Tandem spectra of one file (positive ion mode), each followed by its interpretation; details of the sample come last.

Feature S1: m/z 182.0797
77.0373 (8, C6H5+ phenyl), 91.0535 (100, C7H7+ benzyl/tropylium), 95.0482 (39, C6H7O+ (piece *c1ccc(O)cc1)), 107.0468 (6, C7H7O+ hydroxybenzyl), 109.0634 (2), 118.0636 (4), 119.0481 (57, C8H7O+ (CH5NO2 lost)), 123.0431 (48, C7H7O2+ (C2H5NO lost)), 136.0749 (43, C8H10NO+ tyrosine immonium), 147.0437 (5)
Best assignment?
C9H11NO3, seen as [M+H]+. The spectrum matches Tyrosine, NC(Cc1ccc(O)cc1)C(=O)O (MSI level 2). Class: Organic acids and derivatives > Carboxylic acids and derivatives. Elutes at 4.7 min.

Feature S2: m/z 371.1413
94.0632 (36, C6H8N+), 120.0443 (36, C7H6NO+), 128.0683 (20, C6H10NO2+), 136.0735 (91, C8H10NO+), 146.0578 (23, C9H8NO+), 150.0551 (18, C8H8NO2+), 176.8772 (18), 192.0651 (100, C10H10NO3+), 209.0915 (20, C10H13N2O3+), 251.0267 (35)
Identity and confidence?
Likely formula C16H22N2O8 ([M+H]+, ion C16H23N2O8+). Likely class: Organooxygen compounds. Elutes at 5.0 min.
Possible structures for C16H22N2O8 [M+H]+ (probability): NC(CC(=O)c1ccccc1NC1OC(CO)C(O)C(O)C1O)C(=O)O (19%) | Nc1ccccc1C(=O)CC(NC1OC(CO)C(O)C(O)C1O)C(=O)O (in silico) (9%) | Nc1ccccc1C(=O)CC(NCC(=O)C(O)C(O)C(O)CO)C(=O)O (in silico) (3%) | none of these (69%)

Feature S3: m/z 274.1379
83.0593 (35, C4H7N2+), 95.0593 (89, C5H7N2+), 111.0526 (5), 112.0861 (35, C5H10N3+), 136.0863 (5, C7H10N3+), 154.0969 (100, C7H12N3O+), 190.0968 (32, C10H12N3O+ (CH8O4 lost)), 202.0975 (5, C11H12N3O+ (H8O4 lost)), 220.1056 (6, C11H14N3O2+ (3 H2O lost)), 238.1184 (31, C11H16N3O3+ (2 H2O lost))
Which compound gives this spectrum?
Likely formula C11H19N3O5 ([M+H]+, ion C11H20N3O5+). Elutes at 5.0 min.

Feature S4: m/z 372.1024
62.9788 (7), 85.0262 (5), 111.0407 (12, C4H8NaO2+), 129.0526 (10), 143.0335 (27, C6H7O4+), 230.0737 (30), 230.0809 (4, C13H12NO3+), 252.0622 (100), 306.1297 (45), 372.1055 (11, C17H19NNaO7+ precursor)
Annotation?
Composition C17H19NNaO7+; not identified further. Another ion of the same compound would help confirm this. Elutes at 4.8 min.

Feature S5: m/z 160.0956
42.0334 (3), 45.0442 (2), 55.0525 (3), 68.0475 (2), 70.0640 (45, C4H8N+ (C3H6O3 lost)), 96.0798 (100, C6H10N+ (CH2O2 + H2O lost)), 114.0906 (95, C6H12NO+ (CH2O2 lost)), 142.0838 (2), 160.0946 (7, C7H14NO3+ precursor)
Best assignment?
Likely formula C7H13NO3 ([M+H]+, ion C7H14NO3+). Likely class: Carboxylic acids and derivatives. Elutes at 5.1 min.

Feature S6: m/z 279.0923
57.0694 (4, C4H9+), 85.0265 (4), 149.0229 (100, C8H5O3+), 201.0476 (20, C5H10N2NaO5+ (C6H6 lost)), 279.0961 (14, C11H16N2NaO5+ precursor)
Which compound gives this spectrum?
Composition C11H16N2NaO5+; not identified further. Another ion of the same compound would help confirm this. Elutes at 5.1 min.

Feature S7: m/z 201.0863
67.0537 (14, C5H7+), 70.0649 (100, C4H8N+), 84.0774 (9), 86.0610 (14, C4H8NO+), 96.0425 (35, C5H6NO+), 109.0761 (14, C6H9N2+ (C2H4O4 lost)), 113.0711 (38, C5H9N2O+ (C3H4O3 lost)), 114.0574 (18), 155.0805 (21, C7H11N2O2+ (CH2O2 lost)), 183.0724 (9)
What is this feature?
Likely formula C8H12N2O4 ([M+H]+, ion C8H13N2O4+). Elutes at 5.1 min.
Possible structures for C8H12N2O4 [M+H]+ (probability): Dihydroclavaminic acid, NCCC1OC2CC(=O)N2C1C(=O)O (15%) | NC(CC1CN2C(=O)CC2O1)C(=O)O (7%) | none of these (78%)

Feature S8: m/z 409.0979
289.0562 (100, C12H14KN2O4+), 289.0697 (32), 365.1149 (51), 409.0988 (8, C16H22KN2O8+ precursor)
Which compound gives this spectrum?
Likely formula C16H22N2O8 ([M+K]+, ion C16H22KN2O8+). Likely class: Organooxygen compounds. Another ion of the same compound would help confirm this. Elutes at 5.0 min.

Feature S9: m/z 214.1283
60.0546 (2), 70.0637 (72, C4H8N+), 84.0793 (100, C5H10N+), 95.0585 (4), 100.0734 (8), 109.0746 (12, C6H9N2+), 114.1012 (5, C5H12N3+), 128.0699 (17, C6H10NO2+ (C2H6N4 lost)), 130.0947 (5)
What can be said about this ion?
Likely formula C8H15N5O2 ([M+H]+, ion C8H16N5O2+). Likely class: Carboxylic acids and derivatives. Elutes at 5.2 min.

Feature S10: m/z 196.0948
59.0737 (15), 95.0585 (14), 96.0438 (100, C5H6NO+), 96.0674 (37), 113.9526 (9), 125.0690 (33), 137.1078 (9), 152.0438 (18), 171.0703 (16), 196.0957 (10)
Identity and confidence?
Likely formula C8H15NO3 ([M+Na]+, ion C8H15NNaO3+). Likely class: Carboxylic acids and derivatives. Another ion of the same compound would help confirm this. Elutes at 4.7 min.

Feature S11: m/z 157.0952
40.9591 (3), 42.0324 (6, C2H4N+), 67.0509 (4), 70.0639 (100, C4H8N+ (C3H5NO2 lost)), 84.0785 (13, C5H10N+ (C2H3NO2 lost)), 111.0541 (7, C5H7N2O+ (C2H6O lost)), 111.0892 (7, C6H11N2+ (CH2O2 lost)), 116.0706 (5, C5H10NO2+ (C2H3N lost)), 157.0972 (11, C7H13N2O2+ precursor)
Annotation?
Likely formula C7H12N2O2 ([M+H]+, ion C7H13N2O2+). Likely class: Carboxylic acids and derivatives. Elutes at 5.0 min.

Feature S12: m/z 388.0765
111.0436 (12, C6H7O2+), 129.0544 (31, C6H9O3+), 132.0790 (9, C9H10N+), 144.0797 (11, C10H10N+), 146.0588 (10, C9H8NO+), 156.0797 (13, C11H10N+), 188.0680 (62), 258.1169 (23), 268.0352 (100, C13H11KNO3+), 332.1239 (11)
Annotation?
Composition C17H19KNO7+; not identified further. Another ion of the same compound would help confirm this. Elutes at 4.8 min.

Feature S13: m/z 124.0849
42.0324 (8, C2H4N+ (C4H6N2 lost)), 56.0491 (17, C3H6N+ (C3H4N2 lost)), 68.0480 (32, C4H6N+ (C2H4N2 lost)), 80.0447 (7), 82.0507 (26), 83.0587 (10, C4H7N2+ (C2H3N lost)), 95.0594 (100, C5H7N2+ (CH3N lost)), 97.0745 (11, C5H9N2+ (HCN lost)), 107.0610 (16, C6H7N2+ (NH3 lost)), 109.0610 (25)
Identity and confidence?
Composition C6H10N3+; not identified further. Elutes at 5.2 min.

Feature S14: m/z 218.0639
76.0745 (71), 85.0261 (51, C4H5O2+), 86.0584 (36, C4H8NO+), 96.0437 (66, C5H6NO+), 102.0521 (79), 114.0536 (81, C5H8NO2+), 130.0489 (49, C5H8NO3+ (C3H4O3 lost)), 142.0500 (100, C6H8NO3+ (C2H4O3 lost)), 145.0753 (49), 200.0560 (52, C8H10NO5+ (H2O lost))
Best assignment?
Composition C8H12NO6+; not identified further. Elutes at 5.2 min.

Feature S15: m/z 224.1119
44.0483 (29, C2H6N+), 45.0322 (23, C2H5O+), 58.0641 (37, C3H8N+), 62.0590 (73, C2H8NO+), 69.0323 (26, C4H5O+), 74.0593 (39, C3H8NO+), 85.0275 (37, C4H5O2+), 86.0587 (100, C4H8NO+), 104.0691 (47, C4H10NO2+), 188.0939 (20)
What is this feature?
Likely formula C8H17NO6 ([M+H]+, ion C8H18NO6+). Likely class: Organooxygen compounds. Elutes at 4.8 min.
Possible structures for C8H17NO6 [M+H]+ (probability): 3-(2-hydroxyethylamino)-6-(hydroxymethyl)oxane-2,4,5-triol, OCCNC1C(O)OC(CO)C(O)C1O (12%) | 2-(2-hydroxyethylamino)-6-(hydroxymethyl)oxane-3,4,5-triol, OCCNC1OC(CO)C(O)C(O)C1O (11%) | O=CC(NCCO)C(O)C(O)C(O)CO (in silico) (7%) | 2-aminoethyl beta-glucoside, NCCOC1OC(CO)C(O)C(O)C1O (5%) | 3-(2-aminoethoxy)-6-(hydroxymethyl)oxane-2,4,5-triol, NCCOC1C(O)OC(CO)C(O)C1O (3%) | none of these (62%)

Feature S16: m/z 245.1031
58.0636 (7, C3H8N+), 67.0405 (5), 70.0643 (8, C4H8N+), 98.0046 (6, C4H4NS+), 113.1061 (38, C6H13N2+), 115.0849 (4, C5H11N2O+), 116.0689 (6, C5H10NO2+), 125.0155 (26, C5H5N2S+), 158.0795 (10), 184.0893 (100, C8H14N3S+ (CH3NO2 lost))
Which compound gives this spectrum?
Composition C9H17N4O2S+; not identified further. Elutes at 5.3 min.

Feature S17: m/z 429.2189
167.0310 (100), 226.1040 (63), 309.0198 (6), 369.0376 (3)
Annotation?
Unknown. Elutes at 4.8 min.

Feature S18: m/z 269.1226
96.0675 (32), 109.0742 (97, C6H9N2+), 123.0541 (98, C6H7N2O+), 124.0843 (41, C6H10N3+), 126.1025 (57, C6H12N3+), 127.0976 (100, C5H11N4+), 143.0802 (52, C6H11N2O2+), 153.0668 (29), 170.0934 (68), 269.1225 (39, C11H17N4O4+ precursor)
Identity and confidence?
Likely formula C11H16N4O4 ([M+H]+, ion C11H17N4O4+). Likely class: Carboxylic acids and derivatives. Elutes at 5.2 min.
Possible structures for C11H16N4O4 [M+H]+ (probability): Cn1cncc1CC(NC(=O)CCNC=O)C(=O)O (in silico) (14%) | none of these (86%)

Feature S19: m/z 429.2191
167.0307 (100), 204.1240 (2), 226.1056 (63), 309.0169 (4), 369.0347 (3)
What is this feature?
Unknown. Elutes at 4.8 min.

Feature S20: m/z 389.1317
138.0151 (9, C4H5NNaO3+), 143.0311 (7), 196.0692 (9), 201.0640 (7), 207.0847 (15, C8H15O6+), 210.0503 (13, C11H9NNaO2+), 228.0170 (17), 269.0886 (100), 345.1420 (25, C16H22N2NaO5+ (CO2 lost)), 389.1283 (28, C17H22N2NaO7+ precursor)
Identity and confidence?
Likely formula C17H22N2O7 ([M+Na]+, ion C17H22N2NaO7+). Elutes at 4.8 min.
Possible structures for C17H22N2O7 [M+Na]+ (probability): O=C(O)C1Cc2c([nH]c3ccccc23)C(C(O)C(O)C(O)C(O)CO)N1 (22%) | O=CC(NC(Cc1c[nH]c2ccccc12)C(=O)O)C(O)C(O)C(O)CO (in silico) (14%) | Tryptophan 2-C-mannoside, NC(Cc1c(C2OC(CO)C(O)C(O)C2O)[nH]c2ccccc12)C(=O)O (7%) | none of these (57%)

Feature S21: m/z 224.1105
56.0482 (18, C3H6N+), 74.0588 (100, C3H8NO+), 86.0590 (81, C4H8NO+), 97.0270 (26, C5H5O2+), 126.0531 (20, C6H8NO2+ (C2H10O4 lost)), 128.0706 (15, C6H10NO2+ (C2H8O4 lost)), 140.0689 (16, C7H10NO2+ (CH8O4 lost)), 186.0855 (15), 188.0906 (47, C8H14NO4+ (2 H2O lost)), 206.1016 (22, C8H16NO5+ (H2O lost))
Best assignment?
Composition C8H18NO6+; not identified further. Likely class: Organooxygen compounds. Elutes at 5.2 min.

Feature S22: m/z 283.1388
72.0437 (26, C3H6NO+), 109.0747 (60, C6H9N2+), 124.0837 (24), 126.1000 (49, C6H12N3+), 144.0684 (21), 153.0641 (31, C7H9N2O2+), 157.0971 (19, C7H13N2O2+), 170.0922 (100, C7H12N3O2+), 180.1118 (43, C9H14N3O+), 241.1220 (24)
Annotation?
Likely formula C12H18N4O4 ([M+H]+, ion C12H19N4O4+). Likely class: Peptidomimetics. Elutes at 5.1 min.
Possible structures for C12H18N4O4 [M+H]+ (probability): CC(=O)NCCC(=O)NC(Cc1cncn1C)C(=O)O (in silico) (23%) | none of these (77%)

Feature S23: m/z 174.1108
58.0648 (11, C3H8N+), 72.0807 (7, C4H10N+), 84.0432 (2, C4H6NO+ (C4H10O2 lost)), 85.0275 (2, C4H5O2+ (C4H11NO lost)), 110.0975 (1, C7H12N+ (CH2O2 + H2O lost)), 114.0859 (8), 128.1066 (6, C7H14NO+ (CH2O2 lost)), 174.1129 (100, C8H16NO3+ precursor)
Identity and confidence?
Likely formula C8H15NO3 ([M+H]+, ion C8H16NO3+). Elutes at 4.7 min.
Possible structures (probability): 4-ethylmorpholine acetate, CCN1CCOC(OC(C)=O)C1 as [M+H]+ (10%) | (4,4-dimethylmorpholin-4-ium-2-yl) acetate, CC(=O)OC1C[N+](C)(C)CCO1 as [M]+ (8%) | CC(O)CC(C(=O)C=O)N(C)C as [M+H]+ (in silico) (3%) | none of these (79%)

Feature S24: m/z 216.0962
44.0485 (3), 71.0586 (17, C3H7N2+), 74.0586 (25, C3H8NO+), 87.0538 (11, C3H7N2O+), 109.0387 (5, C5H5N2O+), 127.0712 (11), 140.0807 (100, C6H10N3O+ (C2H4O3 lost)), 152.0794 (4, C7H10N3O+ (CH2O2 + H2O lost)), 186.0865 (73, C7H12N3O3+ (CH2O lost)), 188.1043 (4)
Which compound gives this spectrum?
Composition C8H14N3O4+; not identified further. Likely class: Carboxylic acids and derivatives. Elutes at 5.2 min.

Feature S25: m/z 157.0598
42.0326 (11, C2H4N+), 55.0520 (10, C4H7+), 56.0475 (10, C3H6N+), 68.0491 (11, C4H6N+ (C2H3NO3 lost)), 70.0635 (100, C4H8N+ (C2HNO3 lost)), 84.0453 (13, C4H6NO+ (C2H3NO2 lost)), 84.0809 (73), 97.0495 (13), 111.0525 (14), 111.0897 (20)
Best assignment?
Likely formula C6H8N2O3 ([M+H]+, ion C6H9N2O3+). Elutes at 5.1 min.

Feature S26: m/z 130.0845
56.0483 (15, C3H6N+ (C3H6O2 lost)), 70.0642 (21, C4H8N+ (C2H4O2 lost)), 84.0798 (100, C5H10N+ (CH2O2 lost))
Identity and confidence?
Likely formula C6H11NO2 ([M+H]+, ion C6H12NO2+). Likely class: Carboxylic acids and derivatives. Elutes at 4.9 min.

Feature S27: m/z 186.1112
70.0649 (16, C4H8N+), 71.0471 (14, C4H7O+), 84.0445 (14, C4H6NO+), 94.0634 (10, C6H8N+ (C3H8O3 lost)), 95.0485 (9, C6H7O+ (C3H9NO2 lost)), 99.0431 (39, C5H7O2+ (C4H9NO lost)), 122.0956 (100, C8H12N+ (CH2O2 + H2O lost)), 126.0908 (17, C7H12NO+ (C2H4O2 lost)), 168.1017 (68, C9H14NO2+ (H2O lost)), 186.1093 (23, C9H16NO3+ precursor)
Annotation?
Composition C9H16NO3+; not identified further. Elutes at 5.1 min.

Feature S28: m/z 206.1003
74.0594 (67, C3H8NO+), 83.0475 (37, C5H7O+), 84.0788 (34, C5H10N+), 85.0243 (41), 86.0582 (100, C4H8NO+), 97.0314 (37), 97.0831 (51), 98.0599 (59, C5H8NO+), 160.0727 (42), 188.0895 (56, C8H14NO4+ (H2O lost))
Identity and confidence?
Composition C8H16NO5+; not identified further. Elutes at 5.2 min.

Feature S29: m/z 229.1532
58.0638 (2), 60.0802 (7, C3H10N+), 70.0642 (17, C4H8N+), 85.0284 (100, C4H5O2+), 124.0754 (2), 142.0857 (29, C7H12NO2+ (C4H9NO lost)), 144.1012 (6, C7H14NO2+ (C4H7NO lost)), 229.1560 (23)
Annotation?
Composition C11H21N2O3+; not identified further. Elutes at 4.8 min.

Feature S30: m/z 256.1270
70.0644 (29, C4H8N+), 95.0597 (100, C5H7N2+), 97.0770 (23, C5H9N2+), 109.0629 (46), 122.0630 (26), 124.0837 (39), 157.0736 (37, C10H9N2+ (CH9NO4 lost)), 179.1005 (31, C6H15N2O4+ (C5H3N lost)), 220.0993 (17), 256.1238 (19)
Annotation?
Composition C11H18N3O4+; not identified further. Another ion of the same compound would help confirm this. Elutes at 5.0 min.

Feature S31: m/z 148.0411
44.9784 (3), 46.9941 (17, CH3S+), 58.0643 (10, C3H8N+ (C2H2O2S lost)), 70.0626 (3), 74.0048 (100, C2H4NS+ (C3H6O2 lost)), 84.0807 (3), 88.0206 (13, C3H6NS+ (C2H4O2 lost)), 101.9998 (9, C3H4NOS+ (C2H6O lost)), 102.0371 (3), 120.0086 (4)
Best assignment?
Composition C5H10NO2S+; not identified further. Likely class: Carboxylic acids and derivatives. Elutes at 5.2 min.

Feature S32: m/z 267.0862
110.0705 (2), 160.8983 (3), 162.9929 (33, C5H4N2NaOS+), 180.0200 (26), 191.0493 (23), 192.0563 (100, C7H11N3NaS+ (C2H5NO2 lost)), 193.0534 (8, C8H9N4S+ (CH7NaO2 lost)), 223.0944 (3)
What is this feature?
Composition C9H16N4NaO2S+; not identified further. Another ion of the same compound would help confirm this. Elutes at 5.3 min.

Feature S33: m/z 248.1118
58.0631 (3), 68.0479 (19, C4H6N+), 69.0318 (4), 81.0329 (2), 85.0274 (11, C4H5O2+), 86.0588 (100, C4H8NO+), 97.0260 (4)
What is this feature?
Likely formula C10H17NO6 ([M+H]+, ion C10H18NO6+). Elutes at 5.2 min.
Possible structures for C10H17NO6 [M+H]+ (probability): Linamarin, CC(C)(C#N)OC1OC(CO)C(O)C(O)C1O (26%) | N#CCCCOC1(CO)OCC(O)C(O)C1O (3%) | none of these (71%)

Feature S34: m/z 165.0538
77.0373 (48, C6H5+ (C3H4O3 lost)), 82.9964 (75), 91.0533 (43, C7H7+ (C2H2O3 lost)), 95.0481 (100, C6H7O+ (C3H2O2 lost)), 101.0077 (14), 103.0552 (12, C8H7+ (CH2O3 lost)), 111.0033 (59), 119.0487 (58, C8H7O+ (CH2O2 lost)), 120.0452 (13), 123.0425 (47, C7H7O2+ (C2H2O lost))
What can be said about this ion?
Composition C9H9O3+; not identified further. Elutes at 4.7 min.

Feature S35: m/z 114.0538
41.0374 (100, C3H5+ (C2H3NO2 lost)), 42.0338 (5, C2H4N+ (C3H4O2 lost)), 43.0296 (3), 44.0493 (10, C2H6N+ (C3H2O2 lost)), 58.0663 (4), 68.0487 (88, C4H6N+ (CH2O2 lost)), 70.0342 (33), 70.0640 (22, C4H8N+ (CO2 lost)), 73.0462 (6)
What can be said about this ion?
Composition C5H8NO2+; not identified further. Possibly formed in the source. Elutes at 5.1 min.

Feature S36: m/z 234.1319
55.0524 (16, C4H7+), 83.0483 (37, C5H7O+), 101.0602 (19, C5H9O2+), 111.0425 (100, C6H7O2+), 127.0756 (17, C7H11O2+), 129.0521 (27, C6H9O3+), 155.0700 (95, C8H11O3+ (C2H9NO2 lost)), 173.0812 (61, C8H13O4+ (C2H7NO lost)), 216.1236 (17, C10H18NO4+ (H2O lost)), 217.1088 (28)
What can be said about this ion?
Composition C10H20NO5+; not identified further. Elutes at 4.9 min.

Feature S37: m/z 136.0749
41.0386 (3), 65.0379 (12, C5H5+ (C3H5NO lost)), 77.0400 (10, C6H5+ (C2H5NO lost)), 91.0530 (100, C7H7+ (CH3NO lost)), 94.0395 (5), 107.0485 (17, C7H7O+ (CH3N lost)), 107.0617 (10), 109.0084 (15), 118.0674 (4), 119.0311 (4)
Identity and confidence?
Composition C8H10NO+; not identified further. Possibly formed in the source. Elutes at 4.7 min.

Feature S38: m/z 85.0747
41.0397 (32, C3H5+ (CH4N2 lost)), 42.0360 (15), 43.0280 (15), 44.0503 (30, C2H6N+ (C2H3N lost)), 68.0487 (100, C4H6N+ (NH3 lost)), 85.0768 (80, C4H9N2+ precursor)
Annotation?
Composition C4H9N2+; not identified further. Possibly formed in the source. Elutes at 5.0 min.

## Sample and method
Study design: Metabolites in vinegar were profiled by UPLC-QTOF-MS.
Preparation in this study: UPLC-QTOF-MS of vinegar, positive mode.
Sample: run type: pooled QC; method: positive mode UPLC-QTOF
Study: Analysis of metabolites in vinegar using UPLC-Qtof-MS
